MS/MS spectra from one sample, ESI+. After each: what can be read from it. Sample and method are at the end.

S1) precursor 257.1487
95.048 1
100.075 2
111.044 2
112.075 8 C6H10NO+
113.059 2
114.091 2
128.070 14 C6H10NO2+
130.086 3
140.070 3
194.117 5 C11H16NO2+ (loss of CH5NO2)
204.101 2
212.127 4 C11H18NO3+ (loss of CH3NO)
222.112 15 C12H16NO3+ (loss of H2O + NH3)
239.139 1
240.122 100 C12H18NO4+ (loss of NH3)
257.149 19 C12H21N2O4+ (precursor)
-> Composition C12H21N2O4+; not identified further. Elutes at 1.9 min.

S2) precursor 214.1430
69.070 1
70.065 1
84.080 1
86.096 18 C5H12N+
87.080 2 C5H11O+
111.044 2 C6H7O2+
112.075 1
128.070 5 C6H10NO2+ (loss of C5H10O)
129.054 1
136.112 1
140.070 3 C7H10NO2+ (loss of C4H10O)
147.065 1
154.122 1
158.081 1
168.138 6 C10H18NO+ (loss of CH2O2)
186.148 9 C10H20NO2+ (loss of CO)
196.133 39 C11H18NO2+ (loss of H2O)
214.143 100 C11H20NO3+ (precursor)
-> Composition C11H20NO3+; not identified further. Elutes at 2.0 min.

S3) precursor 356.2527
114.091 8 C6H12NO+
156.101 1
207.148 4 C12H19N2O+
208.132 2
225.159 4 C12H21N2O2+
226.143 3
227.174 3
228.158 3
243.169 10 C12H23N2O3+
245.185 1
252.170 1
269.185 3
312.263 3
320.232 44 C18H30N3O2+ (loss of 2 H2O)
327.227 2
338.242 100 C18H32N3O3+ (loss of H2O)
339.226 8 C18H31N2O4+ (loss of NH3)
356.253 84 C18H34N3O4+ (precursor)
-> Ion C18H34N3O4+, likely [M+H]+ of C18H33N3O4; structure open. Elutes at 2.7 min.

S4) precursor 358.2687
87.044 4 C4H7O2+
89.059 11
103.039 20 C4H7O3+
114.091 4 C6H12NO+
131.070 4 C6H11O3+
133.086 15
147.065 4 C6H11O4+
175.096 3 C8H15O4+
177.112 4
196.133 3 C11H18NO2+
227.175 5 C12H23N2O2+
228.159 6 C12H22NO3+
245.185 15 C12H25N2O3+
322.248 3 C18H32N3O2+ (loss of 2 H2O)
340.258 7 C18H34N3O3+ (loss of H2O)
341.183 2
341.242 12 C18H33N2O4+ (loss of NH3)
358.269 100 C18H36N3O4+ (precursor)
-> Ion C18H36N3O4+, likely [M+H]+ of C18H35N3O4; structure open. Elutes at 3.0 min.
Chance of each structure for C18H35N3O4 [M+H]+: 6-[6-(6-aminohexanoylamino)hexanoylamino]hexanoic acid, NCCCCCC(=O)NCCCCCC(=O)NCCCCCC(=O)O 0.50 | none of these 0.50

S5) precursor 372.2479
100.075 1
100.112 3
128.070 5 C6H10NO2+
128.107 1
140.070 1
182.153 2
209.164 4
210.148 100 C12H20NO2+
227.175 17 C12H23N2O2+
228.159 39 C12H22NO3+
244.201 3
245.185 13 C12H25N2O3+
255.169 3
336.227 3
337.211 36 C18H29N2O4+ (loss of H2O + NH3)
354.237 11 C18H32N3O4+ (loss of H2O)
355.221 14 C18H31N2O5+ (loss of NH3)
372.251 4 C18H34N3O5+ (precursor)
-> Ion C18H34N3O5+, likely [M+H]+ of C18H33N3O5; structure open. Elutes at 3.4 min.

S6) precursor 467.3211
96.080 5 C6H10N+
128.070 3 C6H10NO2+
209.165 5
210.148 59 C12H20NO2+
224.127 27 C12H18NO3+
227.175 19 C12H23N2O2+
228.158 14 C12H22NO3+
244.201 12 C12H26N3O2+
322.248 3
323.231 14 C18H31N2O3+
336.226 12 C18H30N3O3+
337.211 33 C18H29N2O4+
340.258 10 C18H34N3O3+
354.237 38 C18H32N3O4+
435.217 3
449.311 15 C24H41N4O4+ (loss of H2O)
450.294 10 C24H40N3O5+ (loss of NH3)
467.319 100 C24H43N4O5+ (precursor)
-> Ion C24H43N4O5+, likely [M+H]+ of C24H42N4O5; structure open. Elutes at 3.6 min.

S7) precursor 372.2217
59.049 3
87.044 2
89.059 25 C4H9O2+
103.038 2
103.075 3
107.070 2
114.091 4
117.054 100 C5H9O3+
131.069 2
133.085 30 C6H13O3+
161.080 11 C7H13O4+
177.111 7 C8H17O4+
226.143 4
227.146 7
227.175 2
228.159 3
354.207 3
355.194 3
-> Composition C15H34NO9+; not identified further. Class: Carboxylic acids and derivatives. Elutes at 3.7 min.

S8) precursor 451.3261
100.111 2 C6H14N+
182.153 1 C11H20NO+
207.149 2 C12H19N2O+
208.132 2 C12H18NO2+
209.164 3 C12H21N2O+
210.148 2 C12H20NO2+
226.190 1 C12H24N3O+
228.159 1 C12H22NO3+
253.154 2 C13H21N2O3+
292.201 1 C16H26N3O2+
309.217 1 C17H29N2O3+
324.263 2 C18H34N3O2+
334.211 3 C18H28N3O3+
352.221 1 C18H30N3O4+ (loss of C6H13N)
409.315 2 C22H41N4O3+ (loss of C2H2O)
415.306 1 C24H39N4O2+ (loss of 2 H2O)
433.315 12 C24H41N4O3+ (loss of H2O)
451.326 100 C24H43N4O4+ (precursor)
-> Composition C24H43N4O4+; not identified further. Elutes at 3.9 min.

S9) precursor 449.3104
178.122 3 C11H16NO+
180.138 2 C11H18NO+
196.132 3 C11H18NO2+
209.164 1
210.148 4 C12H20NO2+
223.143 2 C12H19N2O2+
240.169 4 C12H22N3O2+
252.169 2 C13H22N3O2+
253.154 2 C13H21N2O3+
305.221 2
307.200 2 C17H27N2O3+
322.247 16 C18H32N3O2+
332.195 3 C18H26N3O3+
349.222 7 C18H29N4O3+
351.237 1
361.222 2 C19H29N4O3+ (loss of C5H12O)
431.300 41 C24H39N4O3+ (loss of H2O)
449.309 100 C24H41N4O4+ (precursor)
-> Composition C24H41N4O4+; not identified further. Elutes at 4.1 min.

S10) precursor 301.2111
100.112 15 C6H14N+
129.054 3
142.122 100 C8H16NO+
143.070 2
143.126 6
159.149 23 C8H19N2O+
160.152 1
161.080 2
210.148 18 C12H20NO2+ (loss of C3H9NO2)
211.152 2
228.159 17 C12H22NO3+ (loss of C3H7NO)
229.162 2
242.174 1
259.201 3
269.185 52 C14H25N2O3+ (loss of CH4O)
270.188 6
283.200 1
301.211 10 C15H29N2O4+ (precursor)
-> Ion C15H29N2O4+, likely [M+H]+ of C15H28N2O4; structure open. Class: Fatty Acyls. Elutes at 4.3 min.
Chance of each structure for C15H28N2O4 [M+H]+: CC(=O)NCCCCCCNC(=O)CCCCCC(=O)O (in silico) 0.06 | COC(=O)CCCCC(=O)NCCCCCCNC(C)=O (in silico) 0.06 | none of these 0.88

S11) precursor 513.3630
128.106 59 C7H14NO+
209.164 8 C12H21N2O+
210.148 96 C12H20NO2+
227.174 14 C12H23N2O2+
228.158 25 C12H22NO3+
242.174 46 C13H24NO3+
254.185 8 C13H24N3O2+
255.169 100 C13H23N2O3+
259.201 34 C13H27N2O3+
336.226 8 C18H30N3O3+
337.211 35 C18H29N2O4+
353.290 10 C19H37N4O2+
354.274 27 C19H36N3O3+
369.236 32 C19H33N2O5+
371.300 13 C19H39N4O3+
481.336 20 C25H45N4O5+ (loss of CH4O)
485.366 13 C25H49N4O5+ (loss of CO)
513.359 24 C26H49N4O6+ (precursor)
-> Ion C26H49N4O6+, likely [M+H]+ of C26H48N4O6; structure open. Elutes at 5.0 min.
Chance of each structure for C26H48N4O6 [M+H]+: COC(=O)CCCCC(=O)NCCCCCCNC(=O)CCCCC(=O)NCCCCCCNC=O (in silico) 0.12 | none of these 0.88

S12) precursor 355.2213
100.112 2
111.043 1
128.070 8 C6H10NO2+
140.070 3
182.153 5 C11H20NO+
196.132 1
210.148 100 C12H20NO2+
227.174 7 C12H23N2O2+
228.158 12 C12H22NO3+
309.216 3
337.211 28 C18H29N2O4+ (loss of H2O)
355.222 4 C18H31N2O5+ (precursor)
-> Ion C18H31N2O5+, likely [M+H]+ of C18H30N2O5; structure open. Elutes at 5.2 min.

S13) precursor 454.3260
100.112 5 C6H14N+
209.164 10 C12H21N2O+
210.148 40 C12H20NO2+
211.151 5
227.175 4 C12H23N2O2+
228.159 14 C12H22NO3+
229.162 2
245.185 1
309.252 1
327.263 12 C18H35N2O3+
328.266 2
336.227 14 C18H30N3O3+
337.208 9
338.214 2
355.220 1
436.315 40 C24H42N3O4+ (loss of H2O)
437.318 10
454.326 100 C24H44N3O5+ (precursor)
-> Ion C24H44N3O5+, likely [M+H]+ of C24H43N3O5; structure open. Elutes at 5.3 min.

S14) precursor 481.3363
100.112 6 C6H14N+
195.149 21 C11H19N2O+
209.164 6 C12H21N2O+
210.148 98 C12H20NO2+
211.152 10
223.143 100 C12H19N2O2+
224.147 11
227.175 8 C12H23N2O2+
228.159 24 C12H22NO3+
242.174 34 C13H24NO3+
259.201 42 C13H27N2O3+
321.264 7 C18H33N4O+
322.247 24 C18H32N3O2+
337.211 24 C18H29N2O4+
339.274 11 C18H35N4O2+
369.237 14 C19H33N2O5+
449.311 11 C24H41N4O4+ (loss of CH4O)
481.337 11 C25H45N4O5+ (precursor)
-> Tentative composition C25H45N4O5+. Elutes at 5.4 min.

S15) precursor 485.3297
59.049 16 C3H7O+
69.033 9 C4H5O+
71.049 19 C4H7O+
81.069 23 C6H9+
83.049 100 C5H7O+
85.064 8 C5H9O+
87.044 20 C4H7O2+
89.059 9 C4H9O2+
99.044 8 C5H7O2+
101.059 21 C5H9O2+
109.064 12 C7H9O+
117.090 11 C6H13O2+
127.075 66 C7H11O2+
129.090 24 C7H13O2+
141.090 42 C8H13O2+
159.101 20 C8H15O3+
186.112 25
187.116 13
-> Ion C23H49O10+, likely [M+H]+ of C23H48O10; structure open. Class: Organooxygen compounds. Elutes at 5.5 min.

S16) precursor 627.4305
100.112 5 C6H14N+
209.164 9 C12H21N2O+
210.148 100 C12H20NO2+
211.152 8
227.175 8 C12H23N2O2+
228.159 28 C12H22NO3+
242.174 44 C13H24NO3+
243.178 5
259.201 19 C13H27N2O3+
336.227 12 C18H30N3O3+
337.210 32 C18H29N2O4+
368.253 6 C19H34N3O4+
369.237 29 C19H33N2O5+
370.240 5
436.315 5 C24H42N3O4+
467.358 7 C25H47N4O4+
468.341 11 C25H46N3O5+
485.369 6
-> Ion C32H59N4O8+, likely [M+H]+ of C32H58N4O8; structure open. Class: Fatty Acyls. Elutes at 5.9 min.

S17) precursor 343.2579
100.112 27 C6H14N+
114.091 5 C6H12NO+
129.054 2
142.122 3
143.070 2
184.169 100 C11H22NO+
201.195 23 C11H25N2O+
209.164 2
210.148 42 C12H20NO2+
212.165 2
227.174 11 C12H23N2O2+
228.159 34 C12H22NO3+
242.174 6 C13H24NO3+
259.201 31 C13H27N2O3+ (loss of C5H8O)
311.232 46 C17H31N2O3+ (loss of CH4O)
325.179 2
325.216 2
343.259 13 C18H35N2O4+ (precursor)
-> Ion C18H35N2O4+, likely [M+H]+ of C18H34N2O4; structure open. Class: Fatty Acyls. Elutes at 6.1 min.

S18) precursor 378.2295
69.069 64 C5H9+
86.989 4
105.000 20 C3H5O2S+
111.116 100 C8H15+
129.127 13 C8H17O+
132.011 2
134.026 14 C4H8NO2S+
161.099 8 C8H17OS+
184.096 7 C9H14NO3+
216.122 16 C10H18NO4+
233.120 34 C11H21O3S+
244.136 6 C12H22NO2S+
248.094 8 C10H18NO4S+
250.110 7 C10H20NO4S+
262.146 5 C12H24NO3S+
332.223 4
360.218 4
378.231 23 C18H36NO5S+ (precursor)
-> Ion C18H36NO5S+, likely [M+H]+ of C18H35NO5S; structure open. Class: Carboxylic acids and derivatives. Elutes at 6.5 min.

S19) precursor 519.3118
149.059 2 C9H9O2+
229.104 2 C9H18NaO5+
255.156 1 C12H24NaO4+
273.166 1 C12H26NaO5+
287.146 8 C12H24NaO6+
288.149 1
313.197 2 C15H30NaO5+
331.208 2 C15H32NaO6+
345.187 10 C15H30NaO7+
346.191 1
389.250 2 C18H38NaO7+
403.229 6 C18H36NaO8+
404.232 1
447.291 15 C21H44NaO8+ (loss of C3H4O2)
448.295 3
461.270 3 C21H42NaO9+ (loss of C3H6O)
462.276 1
519.312 100 C24H48NaO10+ (precursor)
-> Ion C24H48NaO10+, likely [M+Na]+ of C24H48O10; structure open. Elutes at 7.1 min.
Chance of each structure for C24H48O10 [M+Na]+: CC(O)COC(C)COC(C)COC(C)COC(C)COC(C)COC(C)COCCC(=O)O 0.16 | CC(O)COC(C)COC(C)COC(C)COC(C)COC(C)COC(C)COC(C)C(=O)O (in silico) 0.06 | CC(CO)OCC(C)OCC(C)OCC(C)OCC(C)OCC(C)OCC(C)OCCC(=O)O (in silico) 0.03 | none of these 0.75

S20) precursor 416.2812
69.069 4
81.069 5 C6H9+
83.085 6 C6H11+
95.085 8 C7H11+
97.101 6 C7H13+
109.101 8 C8H13+
111.116 4
123.116 11 C9H15+
126.021 100 C2H8NO3S+
137.132 6 C10H17+
208.063 5
249.257 5
264.126 4
273.257 11 C20H33+
278.141 6
290.141 5
291.267 15 C20H35O+
416.279 22 C22H42NO4S+ (precursor)
-> Tentative: FA 20:2 amide of taurine (C22H41NO4S, [M+H]+). Double-bond position and branching are not determined. Belongs to N-acyl amide. Elutes at 7.1 min.

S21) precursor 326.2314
97.064 1
129.054 2
143.070 1
149.132 33 C11H17+
161.080 2
167.142 20 C11H19O+
184.169 19 C11H22NO+
250.216 2
266.210 14 C16H28NO2+ (loss of C2H4O2)
276.195 4
294.205 100 C17H28NO3+ (loss of CH4O)
295.208 2
-> Composition C18H32NO4+; not identified further. Elutes at 7.2 min.

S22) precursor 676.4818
59.050 67 C3H7O+
83.085 19 C6H11+
87.043 10 C4H7O2+
89.059 96 C4H9O2+
97.101 9 C7H13+
103.075 7 C5H11O2+
107.070 8 C4H11O3+
115.075 14 C6H11O2+
117.054 26 C5H9O3+
117.090 100 C6H13O2+
131.069 7 C6H11O3+
133.085 71 C6H13O3+
147.101 6 C7H15O3+
156.101 13 C8H14NO2+
175.132 24 C9H19O3+
177.112 29 C8H17O4+
186.111 23 C9H16NO3+
233.174 10 C12H25O4+
-> Composition C32H70NO13+; not identified further. Class: Organooxygen compounds. Elutes at 7.4 min.

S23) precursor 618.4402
59.047 12
59.050 53 C3H7O+
69.070 7 C5H9+
87.044 12 C4H7O2+
89.059 94 C4H9O2+
101.059 9 C5H9O2+
101.095 8 C6H13O+
103.075 50 C5H11O2+
107.070 13 C4H11O3+
115.111 23 C7H15O+
117.090 13 C6H13O2+
131.069 7 C6H11O3+
131.105 7 C7H15O2+
133.085 100 C6H13O3+
145.122 10 C8H17O2+
147.101 8 C7H15O3+
159.137 65 C9H19O2+
177.111 19 C8H17O4+
-> Ion C29H64NO12+, likely [M+NH4]+ of C29H60O12; structure open. Class: Organooxygen compounds. Elutes at 7.6 min.

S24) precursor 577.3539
229.103 1 C9H18NaO5+
287.145 3 C12H24NaO6+
331.207 1 C15H32NaO6+
345.187 5 C15H30NaO7+
346.192 1
371.238 1 C18H36NaO6+
403.228 4 C18H36NaO8+
404.232 1
447.294 1 C23H43O8+
461.269 2 C21H42NaO9+
505.333 15 C24H50NaO9+ (loss of C3H4O2)
506.336 4
519.311 1 C24H48NaO10+ (loss of C3H6O)
577.352 100 C27H54NaO11+ (precursor)
-> Ion C27H54NaO11+, likely [M+Na]+ of C27H54O11; structure open. Elutes at 7.7 min.
Chance of each structure for C27H54O11 [M+Na]+: CC(O)COC(C)COC(C)COC(C)COC(C)COC(C)COC(C)COC(C)COCCC(=O)O 0.25 | CC(CO)OCC(C)OCC(C)OCC(C)OCC(C)OCC(C)OCC(C)OCC(C)OCCC(=O)O (in silico) 0.05 | none of these 0.70

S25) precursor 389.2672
97.064 29 C6H9O+
109.064 34 C7H9O+
109.101 5 C8H13+
123.080 6 C8H11O+
177.127 9 C12H17O+
211.147 6 C16H19+
225.162 5
229.158 8 C16H21O+
239.178 6
257.189 7 C18H25O+
275.200 6 C18H27O2+
317.225 7
325.251 11 C23H33O+ (loss of CH2O2 + H2O)
335.236 45 C24H31O+ (loss of 3 H2O)
337.255 5
353.246 81 C24H33O2+ (loss of 2 H2O)
371.257 100 C24H35O3+ (loss of H2O)
372.255 5
-> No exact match. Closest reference: Deoxycholic acid, CC(CCC(=O)O)C1CCC2C3CCC4CC(O)CCC4(C)C3CC(O)C12C ([M+H-H2O]+ 375.2894), shifted by +13.9793 (+O -H2). Ion formula C24H37O4+. The scaffold is a hypothesis. Elutes at 8.2 min.

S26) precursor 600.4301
59.049 7 C3H7O+
73.064 4
83.085 4
87.043 4 C4H7O2+
89.059 17 C4H9O2+
95.085 3
99.079 3
101.059 100 C5H9O2+
117.090 6 C6H13O2+
133.085 18 C6H13O3+
139.015 3
145.084 6 C7H13O3+
163.147 5 C12H19+
177.111 8 C8H17O4+
199.167 3
262.167 2
300.288 7 C18H38NO2+
301.293 7
-> Ion C29H62NO11+, likely [M+NH4]+ of C29H58O11; structure open. Elutes at 8.9 min.
Chance of each structure for C29H58O11 [M+NH4]+: COC(=O)CCCCCCCCCCCOCCOCCOCCOCCOCCOCCOCCOCCO (in silico) 0.13 | none of these 0.87

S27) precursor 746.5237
59.049 21 C3H7O+
85.064 1
100.075 1
101.095 1
103.075 12 C5H11O2+
115.075 2
117.090 11 C6H13O2+
131.070 100 C6H11O3+
175.132 3
189.112 3
233.173 1
-> Ion C36H76NO14+, likely [M+NH4]+ of C36H72O14; structure open. Class: Organooxygen compounds. Elutes at 9.0 min.
Chance of each structure for C36H72O14 [M+NH4]+: CC(O)COC(C)COC(C)COC(C)COC(C)COC(C)COC(C)COC(C)COC(C)COC(C)COC(C)COCCC(=O)O 0.16 | none of these 0.84

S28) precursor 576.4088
57.070 8 C4H9+
87.043 12 C4H7O2+
89.059 68 C4H9O2+
107.069 9 C4H11O3+
121.064 20 C8H9O+
131.069 7 C6H11O3+
133.085 100 C6H13O3+
147.080 13 C10H11O+
149.095 4 C10H13O+
165.090 38 C10H13O2+
175.095 3 C8H15O4+
177.111 19 C8H17O4+
191.105 5 C12H15O2+
209.116 15 C12H17O3+
233.189 51 C16H25O+
259.203 5
277.215 87 C18H29O2+
321.240 7
-> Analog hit: Nonoxynol-9 | CCCCCCCCCc1ccc(OCCOCCOCCOCCOCCOCCOCCOCCOCCO)cc1 | [M+NH4]+ | delta -58.0419 | -C3H6O. Formula C30H54O9, [M+NH4]+. The scaffold is a hypothesis. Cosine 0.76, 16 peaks. Elutes at 9.5 min.

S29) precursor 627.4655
57.070 8 C4H9+
69.070 3
71.085 21 C5H11+
73.064 6 C4H9O+
83.085 2
85.101 20 C6H13+
87.043 8 C4H7O2+
89.059 100 C4H9O2+
97.101 4
99.116 2
107.070 7 C4H11O3+
111.116 3
113.131 2
117.090 10 C6H13O2+
130.085 3
131.069 3
133.085 60 C6H13O3+
177.111 11 C8H17O4+
-> Composition C32H67O11+; not identified further. Class: Organooxygen compounds. Elutes at 9.8 min.

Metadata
Source given for the study: environmental samples
Mass spectrometer: LTQ Orbitrap Elite
Sample metadata: material: sea spray aerosol on filter
Study: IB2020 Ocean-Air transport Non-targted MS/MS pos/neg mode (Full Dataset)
